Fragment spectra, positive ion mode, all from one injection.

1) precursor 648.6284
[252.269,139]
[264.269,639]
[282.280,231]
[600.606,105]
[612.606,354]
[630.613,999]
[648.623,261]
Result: [M+H]+ of Cer 18:1;O2/24:1, C42H81NO3 (rule-based lipid annotation). Elutes at 8.5 min.
Assigned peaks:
- 252.269: C17H34N+
- 264.269: C18H34N+
- 282.280: C18H36NO+
- 600.606: C41H78NO+ (loss of CH4O2)
- 612.606: C42H78NO+ (loss of 2 H2O)
- 648.623: C42H82NO3+ (precursor)

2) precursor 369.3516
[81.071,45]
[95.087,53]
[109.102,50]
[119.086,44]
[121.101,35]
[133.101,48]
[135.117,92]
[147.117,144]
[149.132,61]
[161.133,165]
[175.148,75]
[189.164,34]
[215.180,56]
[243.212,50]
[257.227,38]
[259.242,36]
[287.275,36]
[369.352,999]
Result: Ion formula C27H45+; adduct and structure open. Class: Steroids and steroid derivatives. Elutes at 10.8 min.
Assigned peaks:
- 95.087: C7H11+
- 109.102: C8H13+
- 119.086: C9H11+
- 121.101: C9H13+
- 133.101: C10H13+
- 135.117: C10H15+
- 147.117: C11H15+
- 149.132: C11H17+
- 161.133: C12H17+
- 175.148: C13H19+ (loss of C14H26)
- 189.164: C14H21+ (loss of C13H24)
- 215.180: C16H23+ (loss of C11H22)
- 243.212: C18H27+ (loss of C9H18)
- 257.227: C19H29+ (loss of C8H16)
- 259.242: C19H31+ (loss of C8H14)
- 287.275: C21H35+ (loss of C6H10)
- 369.352: C27H45+ (precursor)

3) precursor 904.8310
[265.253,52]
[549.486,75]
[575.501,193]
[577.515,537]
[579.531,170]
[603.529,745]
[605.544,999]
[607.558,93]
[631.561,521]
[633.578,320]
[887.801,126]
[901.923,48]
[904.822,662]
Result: triacylglycerol; TG 54:2; C57H106O6; [M+NH4]+. Sum composition; the individual chains are not resolved. Elutes at 10.9 min.
Assigned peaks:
- 265.253: C18H33O+
- 549.486: C35H65O4+
- 575.501: C37H67O4+
- 579.531: C37H71O4+
- 633.578: C41H77O4+
- 887.801: C57H107O6+ (loss of NH3)

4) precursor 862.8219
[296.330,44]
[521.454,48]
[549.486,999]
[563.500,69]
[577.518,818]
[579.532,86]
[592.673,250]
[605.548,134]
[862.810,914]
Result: Ion formula C55H108NO5+; adduct and structure open. Class: Glycerolipids. Elutes at 11.2 min.
Assigned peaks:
- 296.330: C20H42N+
- 521.454: C33H61O4+
- 549.486: C35H65O4+
- 563.500: C36H67O4+
- 577.518: C37H69O4+
- 579.532: C37H71O4+
- 592.673: C41H86N+
- 605.548: C39H73O4+

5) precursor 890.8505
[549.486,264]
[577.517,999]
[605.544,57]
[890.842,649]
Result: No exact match. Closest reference: TG O-50:2 ([M+NH4]+ 834.7909), shifted by +56.0626 (+C4H8). That gives C57H108O5 ([M+NH4]+). The link is tentative. Elutes at 11.5 min.
Assigned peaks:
- 549.486: C35H65O4+

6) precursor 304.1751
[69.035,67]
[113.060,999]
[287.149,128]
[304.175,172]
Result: Ion formula C14H26NO6+; adduct and structure open. Class: Carboxylic acids and derivatives. Elutes at 19.7 min.
Assigned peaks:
- 113.060: C6H9O2+ (loss of C8H17NO4)
- 287.149: C14H23O6+ (loss of NH3)
- 304.175: C14H26NO6+ (precursor)

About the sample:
Sample origin: Homo sapiens
Sample: material: cultured liver cells; strain: HepG2; method: positive mode QTOF
Project: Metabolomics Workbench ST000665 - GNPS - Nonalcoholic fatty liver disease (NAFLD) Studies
